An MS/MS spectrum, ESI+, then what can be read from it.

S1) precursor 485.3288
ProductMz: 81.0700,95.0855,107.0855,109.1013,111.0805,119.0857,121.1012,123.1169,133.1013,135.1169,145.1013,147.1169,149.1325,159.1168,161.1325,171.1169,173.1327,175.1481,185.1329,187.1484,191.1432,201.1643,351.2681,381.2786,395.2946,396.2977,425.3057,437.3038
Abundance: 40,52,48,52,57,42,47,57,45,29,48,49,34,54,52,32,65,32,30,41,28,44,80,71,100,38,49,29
assignment: C6H9+,C7H11+,C8H11+,C8H13+,C7H11O+,C9H11+,C9H13+,C9H15+,C10H13+,C10H15+,C11H13+,C11H15+,C11H17+,C12H15+,C12H17+,C13H15+,C13H17+,C13H19+,C14H17+,C14H19+,C13H19O+,C15H21+,C25H35O+,C26H37O2+,C27H39O2+ (loss of C3H6O3),-,C28H41O3+ (loss of C2H4O2),C29H41O3+ (loss of CH4O2)
ID: Ion formula C30H45O5+; adduct and structure open. tR 250 s.

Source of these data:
Organism or sample type: Mus musculus
Instrument: Q-Exactive
Preparation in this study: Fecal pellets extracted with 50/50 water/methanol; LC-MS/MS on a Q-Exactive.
Sample: material: feces; medium: high-fat diet; treatment: intermittent hypoxia (IHH); dose: 6 weeks; extract: 50/50 water/methanol; setting: In chamber; latitude and longitude as deposited: 32.84 N, 117.26 W; genotype: LDLR knockout; time: collection 9; cage: 5
Title: Mouse Fecal Metabolites
